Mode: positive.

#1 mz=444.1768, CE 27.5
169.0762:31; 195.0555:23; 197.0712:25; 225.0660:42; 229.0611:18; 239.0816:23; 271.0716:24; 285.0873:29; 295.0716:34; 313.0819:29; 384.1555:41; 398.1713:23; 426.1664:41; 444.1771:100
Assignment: Likely formula C22H25N3O7 ([M+H]+, ion C22H26N3O7+). (p = 0.99).
Assigned peaks: 169.0762 C11H9N2+ | 195.0555 C12H7N2O+ | 197.0712 C12H9N2O+ | 225.0660 C13H9N2O2+ | 229.0611 C12H9N2O3+ | 239.0816 C14H11N2O2+ | 271.0716 C14H11N2O4+ loss of C8H15NO3 | 285.0873 C15H13N2O4+ loss of C7H13NO3 | 295.0716 C16H11N2O4+ loss of C6H15NO3 | 313.0819 C16H13N2O5+ loss of C6H13NO2 | 384.1555 C20H22N3O5+ loss of C2H4O2 | 398.1713 C21H24N3O5+ loss of CH2O2 | 426.1664 C22H24N3O6+ loss of H2O | 444.1771 precursor

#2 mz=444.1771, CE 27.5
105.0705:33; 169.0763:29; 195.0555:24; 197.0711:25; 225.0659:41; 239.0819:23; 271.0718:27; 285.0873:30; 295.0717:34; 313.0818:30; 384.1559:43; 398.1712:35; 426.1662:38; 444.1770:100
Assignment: Likely formula C22H25N3O7 ([M+H]+, ion C22H26N3O7+). (p = 0.99).
Assigned peaks: 105.0705 C8H9+ | 169.0763 C11H9N2+ | 195.0555 C12H7N2O+ | 197.0711 C12H9N2O+ | 225.0659 C13H9N2O2+ | 239.0819 C14H11N2O2+ | 271.0718 C14H11N2O4+ loss of C8H15NO3 | 285.0873 C15H13N2O4+ loss of C7H13NO3 | 295.0717 C16H11N2O4+ loss of C6H15NO3 | 313.0818 C16H13N2O5+ loss of C6H13NO2 | 384.1559 C20H22N3O5+ loss of C2H4O2 | 398.1712 C21H24N3O5+ loss of CH2O2 | 426.1662 C22H24N3O6+ loss of H2O | 444.1770 precursor

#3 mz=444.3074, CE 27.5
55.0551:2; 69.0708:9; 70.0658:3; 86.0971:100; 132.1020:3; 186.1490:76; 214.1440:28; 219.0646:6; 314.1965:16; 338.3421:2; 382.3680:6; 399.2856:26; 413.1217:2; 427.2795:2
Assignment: Likely formula C22H38N2O6 ([M+NH4]+, ion C22H42N3O6+). (p = 0.98).
Candidates for C22H38N2O6 [M+NH4]+, with the chance of each: 34% Angolide, CCC(C)C1N=C(O)C(C(C)C)OC(=O)C(C(C)CC)N=C(O)C(C(C)C)OC1=O | 12% CC(C)C1OC(=O)C(C(C)C)N(C)C(=O)C(C(C)C)OC(=O)C(C(C)C)N(C)C1=O | 54% not listed
Assigned peaks: 69.0708 C5H9+ | 86.0971 C5H12N+ | 186.1490 C10H20NO2+ | 214.1440 C11H20NO3+ | 314.1965 C16H28NO5+ loss of C6H14N2O | 399.2856 C21H39N2O5+ loss of CH3NO

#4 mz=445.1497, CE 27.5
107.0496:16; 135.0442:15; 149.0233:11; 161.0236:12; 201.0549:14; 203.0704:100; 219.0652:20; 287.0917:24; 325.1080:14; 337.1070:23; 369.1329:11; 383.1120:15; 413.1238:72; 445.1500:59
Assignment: Likely formula C23H24O9 ([M+H]+, ion C23H25O9+). (p = 0.75).
Assigned peaks: 107.0496 C7H7O+ | 135.0442 C8H7O2+ | 149.0233 C8H5O3+ | 161.0236 C9H5O3+ | 201.0549 C12H9O3+ | 203.0704 C12H11O3+ | 219.0652 C12H11O4+ | 287.0917 C16H15O5+ loss of C7H10O4 | 325.1080 C19H17O5+ loss of C4H8O4 | 337.1070 C20H17O5+ loss of C3H8O4 | 369.1329 C21H21O6+ loss of C2H4O3 | 383.1120 C21H19O7+ loss of C2H6O2 | 413.1238 C22H21O8+ loss of CH4O | 445.1500 precursor

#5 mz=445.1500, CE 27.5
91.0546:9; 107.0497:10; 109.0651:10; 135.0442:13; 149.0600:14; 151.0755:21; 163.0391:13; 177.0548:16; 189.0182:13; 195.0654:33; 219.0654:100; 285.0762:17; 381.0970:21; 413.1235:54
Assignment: The ion is C23H25O9+. (p = 0.94).
Assigned peaks: 91.0546 C7H7+ | 107.0497 C7H7O+ | 109.0651 C7H9O+ | 135.0442 C8H7O2+ | 149.0600 C9H9O2+ | 151.0755 C9H11O2+ | 163.0391 C9H7O3+ | 177.0548 C10H9O3+ | 195.0654 C10H11O4+ | 219.0654 C12H11O4+ | 285.0762 C16H13O5+ loss of C7H12O4 | 381.0970 C21H17O7+ loss of C2H8O2 | 413.1235 C22H21O8+ loss of CH4O

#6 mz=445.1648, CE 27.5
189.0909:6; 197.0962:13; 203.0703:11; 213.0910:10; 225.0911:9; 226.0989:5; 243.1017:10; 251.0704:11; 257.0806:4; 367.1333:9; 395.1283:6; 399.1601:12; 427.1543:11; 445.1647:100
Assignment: Tentative composition C27H25O6+. (p = 0.90).
Assigned peaks: 189.0909 C12H13O2+ | 197.0962 C14H13O+ | 203.0703 C12H11O3+ | 213.0910 C14H13O2+ | 225.0911 C15H13O2+ | 226.0989 C15H14O2+• | 243.1017 C15H15O3+ | 251.0704 C16H11O3+ loss of C11H14O3 | 257.0806 C15H13O4+ loss of C12H12O2 | 367.1333 C25H19O3+ loss of C2H6O3 | 395.1283 C26H19O4+ loss of CH6O2 | 399.1601 C26H23O4+ loss of CH2O2 | 427.1543 C27H23O5+ loss of H2O | 445.1647 precursor

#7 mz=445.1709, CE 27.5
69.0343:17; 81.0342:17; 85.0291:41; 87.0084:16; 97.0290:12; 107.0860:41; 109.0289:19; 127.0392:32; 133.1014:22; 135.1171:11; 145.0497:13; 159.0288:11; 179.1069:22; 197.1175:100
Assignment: Likely formula C20H28O11 ([M+H]+, ion C20H29O11+). (p = 0.98).
Candidates for C20H28O11 [M+H]+, with the chance of each: 11% CC1(C)CC(OC2OC(COC(=O)CC(=O)O)C(O)C(O)C2O)CC2(C)OC(=O)C=C12 (in silico) | 89% not listed
Assigned peaks: 69.0343 C4H5O+ | 81.0342 C5H5O+ | 85.0291 C4H5O2+ | 87.0084 C3H3O3+ | 97.0290 C5H5O2+ | 107.0860 C8H11+ | 109.0289 C6H5O2+ | 127.0392 C6H7O3+ | 133.1014 C10H13+ | 135.1171 C10H15+ | 145.0497 C6H9O4+ | 159.0288 C6H7O5+ | 179.1069 C11H15O2+ | 197.1175 C11H17O3+

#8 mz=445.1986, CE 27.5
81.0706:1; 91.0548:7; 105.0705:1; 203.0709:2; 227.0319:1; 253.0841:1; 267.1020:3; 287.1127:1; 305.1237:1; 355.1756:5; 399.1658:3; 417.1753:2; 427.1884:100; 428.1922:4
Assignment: Formula only (level 4): C21H33O8P, [M+H]+.
Assigned peaks: 91.0548 C7H7+ | 427.1884 C21H32O7P+ loss of H2O

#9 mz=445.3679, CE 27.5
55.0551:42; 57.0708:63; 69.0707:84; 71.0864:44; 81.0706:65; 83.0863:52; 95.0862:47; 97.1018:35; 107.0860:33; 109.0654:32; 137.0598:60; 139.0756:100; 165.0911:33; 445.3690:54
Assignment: The ion is C29H49O3+. (p = 0.98).
Candidates for C29H48O3 [M+H]+, with the chance of each: 6% CC(=CC(=O)c1c(C)c(O)c(C)c(C)c1O)CCCC(C)CCCC(C)CCCC(C)C | 3% CC(=CCC1=C(C)C(=O)C2(C)OC2(C)C1=O)CCCC(C)CCCC(C)CCCC(C)C | 3% Cc1c(C)c2c(c(C=O)c1O)CCC(C)(CCCC(C)CCCC(C)CCCC(C)C)O2 | 3% Cc1cc2c(c(C)c1O)C(=O)CC(C)(CCCC(C)CCCC(C)CCCCC(C)C)O2 (in silico) | 85% not listed
Assigned peaks: 55.0551 C4H7+ | 57.0708 C4H9+ | 69.0707 C5H9+ | 71.0864 C5H11+ | 81.0706 C6H9+ | 83.0863 C6H11+ | 95.0862 C7H11+ | 97.1018 C7H13+ | 107.0860 C8H11+ | 109.0654 C7H9O+ | 137.0598 C8H9O2+ | 139.0756 C8H11O2+ | 165.0911 C10H13O2+ | 445.3690 precursor

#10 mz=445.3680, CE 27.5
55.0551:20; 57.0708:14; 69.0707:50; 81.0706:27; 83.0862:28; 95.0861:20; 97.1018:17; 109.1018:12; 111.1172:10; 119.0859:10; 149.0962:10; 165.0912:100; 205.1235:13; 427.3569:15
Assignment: The ion is C29H49O3+. Class: Prenol lipids. (p = 1.00).
Assigned peaks: 55.0551 C4H7+ | 57.0708 C4H9+ | 69.0707 C5H9+ | 81.0706 C6H9+ | 83.0862 C6H11+ | 95.0861 C7H11+ | 97.1018 C7H13+ | 109.1018 C8H13+ | 111.1172 C8H15+ | 119.0859 C9H11+ | 149.0962 C10H13O+ | 165.0912 C10H13O2+ | 205.1235 C13H17O2+ | 427.3569 C29H47O2+ loss of H2O

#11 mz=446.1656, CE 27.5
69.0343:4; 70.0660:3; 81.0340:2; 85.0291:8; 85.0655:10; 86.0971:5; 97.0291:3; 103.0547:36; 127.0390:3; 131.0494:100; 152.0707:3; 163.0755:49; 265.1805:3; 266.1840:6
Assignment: Likely formula C19H24O11 ([M+NH4]+, ion C19H28NO11+). (p = 0.98).
Candidates for C19H24O11 [M+NH4]+, with the chance of each: 16% COc1cc(C=CCO)ccc1OC1OC(COC(=O)CC(=O)O)C(O)C(O)C1O (in silico) | 3% COc1cc(C=CCOC2OC(COC(=O)CC(=O)O)C(O)C(O)C2O)ccc1O (in silico) | 81% not listed
Assigned peaks: 85.0291 C4H5O2+ | 85.0655 C5H9O+ | 103.0547 C8H7+ | 131.0494 C9H7O+ | 163.0755 C10H11O2+

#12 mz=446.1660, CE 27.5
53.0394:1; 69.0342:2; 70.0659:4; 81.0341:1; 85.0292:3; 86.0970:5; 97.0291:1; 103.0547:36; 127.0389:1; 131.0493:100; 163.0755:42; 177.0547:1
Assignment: Likely formula C19H24O11 ([M+NH4]+, ion C19H28NO11+). (p = 0.99).
Candidates for C19H24O11 [M+NH4]+, with the chance of each: 16% COc1cc(C=CCO)ccc1OC1OC(COC(=O)CC(=O)O)C(O)C(O)C1O (in silico) | 3% COc1cc(C=CCOC2OC(COC(=O)CC(=O)O)C(O)C(O)C2O)ccc1O (in silico) | 81% not listed
Assigned peaks: 103.0547 C8H7+ | 131.0493 C9H7O+ | 163.0755 C10H11O2+

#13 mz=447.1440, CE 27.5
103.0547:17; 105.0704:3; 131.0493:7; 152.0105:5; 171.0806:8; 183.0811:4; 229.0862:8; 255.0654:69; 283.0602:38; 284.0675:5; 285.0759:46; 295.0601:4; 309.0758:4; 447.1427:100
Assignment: Tentative composition C26H23O7+. (p = 0.82).
Assigned peaks: 103.0547 C8H7+ | 105.0704 C8H9+ | 131.0493 C9H7O+ | 171.0806 C12H11O+ | 183.0811 C13H11O+ | 229.0862 C14H13O3+ | 255.0654 C15H11O4+ loss of C11H12O3 | 283.0602 C16H11O5+ loss of C10H12O2 | 285.0759 C16H13O5+ loss of C10H10O2 | 295.0601 C17H11O5+ loss of C9H12O2 | 309.0758 C18H13O5+ loss of C8H10O2 | 447.1427 precursor

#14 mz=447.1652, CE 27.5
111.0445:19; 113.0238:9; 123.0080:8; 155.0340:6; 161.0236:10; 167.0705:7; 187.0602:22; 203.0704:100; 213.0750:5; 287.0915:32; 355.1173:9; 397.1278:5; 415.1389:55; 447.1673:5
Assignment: Tentative composition C23H27O9+. (p = 0.84).
Assigned peaks: 111.0445 C6H7O2+ | 113.0238 C5H5O3+ | 155.0340 C7H7O4+ | 161.0236 C9H5O3+ | 167.0705 C9H11O3+ | 187.0602 C8H11O5+ | 203.0704 C12H11O3+ | 287.0915 C16H15O5+ loss of C7H12O4 | 355.1173 C20H19O6+ loss of C3H8O3 | 397.1278 C22H21O7+ loss of CH6O2 | 415.1389 C22H23O8+ loss of CH4O | 447.1673 precursor

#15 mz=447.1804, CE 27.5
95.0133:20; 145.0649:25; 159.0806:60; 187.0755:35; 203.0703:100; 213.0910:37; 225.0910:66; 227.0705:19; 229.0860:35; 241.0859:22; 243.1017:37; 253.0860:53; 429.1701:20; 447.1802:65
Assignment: The ion is C27H27O6+. (p = 0.96).
Assigned peaks: 95.0133 C5H3O2+ | 145.0649 C10H9O+ | 159.0806 C11H11O+ | 187.0755 C12H11O2+ | 203.0703 C12H11O3+ | 213.0910 C14H13O2+ | 225.0910 C15H13O2+ | 227.0705 C14H11O3+ | 229.0860 C14H13O3+ | 241.0859 C15H13O3+ | 243.1017 C15H15O3+ | 253.0860 C16H13O3+ loss of C11H14O3 | 429.1701 C27H25O5+ loss of H2O | 447.1802 precursor

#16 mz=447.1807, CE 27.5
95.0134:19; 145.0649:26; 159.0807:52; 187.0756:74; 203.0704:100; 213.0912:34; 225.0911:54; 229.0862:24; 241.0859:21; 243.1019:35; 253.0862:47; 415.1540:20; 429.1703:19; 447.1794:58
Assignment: The ion is C27H27O6+. (p = 0.96).
Assigned peaks: 95.0134 C5H3O2+ | 145.0649 C10H9O+ | 159.0807 C11H11O+ | 187.0756 C12H11O2+ | 203.0704 C12H11O3+ | 213.0912 C14H13O2+ | 225.0911 C15H13O2+ | 229.0862 C14H13O3+ | 241.0859 C15H13O3+ | 243.1019 C15H15O3+ | 253.0862 C16H13O3+ loss of C11H14O3 | 415.1540 C26H23O5+ loss of CH4O | 429.1703 C27H25O5+ loss of H2O | 447.1794 precursor

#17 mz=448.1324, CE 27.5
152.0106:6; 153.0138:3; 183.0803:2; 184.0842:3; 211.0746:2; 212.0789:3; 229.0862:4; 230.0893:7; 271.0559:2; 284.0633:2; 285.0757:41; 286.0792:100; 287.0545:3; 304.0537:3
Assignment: No confident match or formula.

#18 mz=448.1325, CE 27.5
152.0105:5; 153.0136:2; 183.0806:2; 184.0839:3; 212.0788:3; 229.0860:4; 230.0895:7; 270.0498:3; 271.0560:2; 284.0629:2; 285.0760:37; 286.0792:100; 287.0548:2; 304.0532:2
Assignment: No annotation.

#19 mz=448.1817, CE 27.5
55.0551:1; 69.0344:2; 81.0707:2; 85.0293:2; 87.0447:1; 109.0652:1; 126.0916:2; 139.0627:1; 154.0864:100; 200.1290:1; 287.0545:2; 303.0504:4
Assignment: Likely formula C19H29NO11 ([M+H]+, ion C19H30NO11+). (p = 0.92).
Assigned peaks: 154.0864 C8H12NO2+

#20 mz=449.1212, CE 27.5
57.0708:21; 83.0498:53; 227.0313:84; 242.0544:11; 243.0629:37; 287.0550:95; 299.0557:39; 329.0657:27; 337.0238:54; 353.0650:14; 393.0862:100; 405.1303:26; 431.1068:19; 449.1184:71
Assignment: Unassigned.

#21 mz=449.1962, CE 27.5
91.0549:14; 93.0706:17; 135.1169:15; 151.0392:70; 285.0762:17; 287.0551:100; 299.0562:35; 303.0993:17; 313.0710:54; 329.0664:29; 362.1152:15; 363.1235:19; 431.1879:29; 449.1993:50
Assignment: Tentative composition C27H29O6+. (p = 0.83).
Assigned peaks: 91.0549 C7H7+ | 93.0706 C7H9+ | 135.1169 C10H15+ | 151.0392 C8H7O3+ | 285.0762 C16H13O5+ loss of C11H16O | 287.0551 C15H11O6+ loss of C12H18 | 299.0562 C16H11O6+ loss of C11H18 | 313.0710 C17H13O6+ loss of C10H16 | 362.1152 C22H18O5+• | 363.1235 C22H19O5+ loss of C5H10O | 449.1993 precursor

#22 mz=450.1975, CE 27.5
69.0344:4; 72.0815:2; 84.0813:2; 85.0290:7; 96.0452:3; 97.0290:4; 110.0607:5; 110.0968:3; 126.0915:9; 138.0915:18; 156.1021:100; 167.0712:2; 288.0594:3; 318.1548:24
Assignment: Level 4: C19H32NO11+.
Assigned peaks: 85.0290 C4H5O2+ | 156.1021 C8H14NO2+ | 318.1548 C14H24NO7+ loss of C5H8O4

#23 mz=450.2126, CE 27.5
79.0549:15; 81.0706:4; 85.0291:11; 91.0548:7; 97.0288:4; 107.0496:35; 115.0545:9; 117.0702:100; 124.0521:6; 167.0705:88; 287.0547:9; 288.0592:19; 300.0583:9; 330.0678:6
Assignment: Likely formula C23H28O8 ([M+NH4]+, ion C23H32NO8+). (p = 0.97).
Assigned peaks: 79.0549 C6H7+ | 85.0291 C4H5O2+ | 91.0548 C7H7+ | 97.0288 C5H5O2+ | 107.0496 C7H7O+ | 115.0545 C9H7+ | 117.0702 C9H9+ | 167.0705 C9H11O3+

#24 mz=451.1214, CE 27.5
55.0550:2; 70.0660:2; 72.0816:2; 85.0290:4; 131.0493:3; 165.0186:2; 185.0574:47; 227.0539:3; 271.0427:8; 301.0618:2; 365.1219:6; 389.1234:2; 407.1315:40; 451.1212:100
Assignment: Likely formula C19H24O11 ([M+Na]+, ion C19H24NaO11+). (p = 0.95).
Candidates for C19H24O11 [M+Na]+, with the chance of each: 13% COc1cc(C=CCO)ccc1OC1OC(COC(=O)CC(=O)O)C(O)C(O)C1O (in silico) | 87% not listed
Assigned peaks: 85.0290 C4H5O2+ | 131.0493 C9H7O+ | 185.0574 C10H10NaO2+ | 227.0539 C8H12NaO6+ | 271.0427 C9H12NaO8+ loss of C10H12O3 | 365.1219 C16H22NaO8+ loss of C3H2O3 | 407.1315 C18H24NaO9+ loss of CO2 | 451.1212 precursor

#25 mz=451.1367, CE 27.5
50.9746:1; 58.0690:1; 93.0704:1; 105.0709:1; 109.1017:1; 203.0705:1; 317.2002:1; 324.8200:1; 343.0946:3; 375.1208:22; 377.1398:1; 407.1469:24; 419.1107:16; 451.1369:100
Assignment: Likely formula C23H24O8 ([M+Na]+, ion C23H24NaO8+). (p = 0.98).
Assigned peaks: 109.1017 C8H13+ | 343.0946 C20H16NaO4+ loss of C3H8O4 | 375.1208 C21H20NaO5+ loss of C2H4O3 | 377.1398 C23H21O5+ loss of H3NaO3 | 407.1469 C22H24NaO6+ loss of CO2 | 419.1107 C22H20NaO7+ loss of CH4O | 451.1369 precursor

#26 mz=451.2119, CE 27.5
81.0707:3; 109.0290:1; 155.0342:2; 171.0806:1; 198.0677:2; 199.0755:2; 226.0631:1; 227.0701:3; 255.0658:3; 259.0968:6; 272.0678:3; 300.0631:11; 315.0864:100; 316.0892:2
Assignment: Formula only (level 4): ion C27H31O6+; adduct uncertain.
Assigned peaks: 259.0968 C15H15O4+ loss of C12H16O2 | 300.0631 C16H12O6+• | 315.0864 C17H15O6+ loss of C10H16

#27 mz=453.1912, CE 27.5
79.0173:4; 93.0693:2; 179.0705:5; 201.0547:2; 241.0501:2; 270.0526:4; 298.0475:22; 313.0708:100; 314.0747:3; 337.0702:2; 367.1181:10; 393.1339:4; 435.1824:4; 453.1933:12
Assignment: The ion is C26H29O7+. Class: Flavonoids. (p = 0.97).
Assigned peaks: 79.0173 C5H3O+ | 179.0705 C10H11O3+ | 298.0475 C16H10O6+• | 313.0708 C17H13O6+ loss of C9H16O | 367.1181 C21H19O6+ loss of C5H10O | 393.1339 C23H21O6+ loss of C3H8O | 453.1933 precursor

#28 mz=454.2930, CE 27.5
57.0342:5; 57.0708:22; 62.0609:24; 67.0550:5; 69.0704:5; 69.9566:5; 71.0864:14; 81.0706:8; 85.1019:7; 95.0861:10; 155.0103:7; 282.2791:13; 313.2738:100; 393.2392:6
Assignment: lysophosphatidylethanolamine; LPE 16:0; C21H44NO7P; [M+H]+.
Assigned peaks: 57.0342 C3H5O+ | 57.0708 C4H9+ | 62.0609 C2H8NO+ | 67.0550 C5H7+ | 69.0704 C5H9+ | 71.0864 C5H11+ | 81.0706 C6H9+ | 85.1019 C6H13+ | 95.0861 C7H11+ | 155.0103 C3H8O5P+ | 282.2791 C18H36NO+ loss of C3H9O6P | 313.2738 C19H37O3+ loss of C2H8NO4P

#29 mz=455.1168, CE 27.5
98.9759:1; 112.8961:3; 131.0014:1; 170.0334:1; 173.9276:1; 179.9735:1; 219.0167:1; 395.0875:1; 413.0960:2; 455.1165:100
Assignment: No annotation.

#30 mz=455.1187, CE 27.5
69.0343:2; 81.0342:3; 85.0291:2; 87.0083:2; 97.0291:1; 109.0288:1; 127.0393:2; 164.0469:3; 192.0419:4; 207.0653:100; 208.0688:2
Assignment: The ion is C20H23O12+. (p = 0.93).
Assigned peaks: 207.0653 C11H11O4+

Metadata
Source given for the study: Amorpha fruticosa
Mass spectrometer: Q Exactive
Study: Reference metabolome of Amorpha fruticosa, several tissues, redundant spectra removed
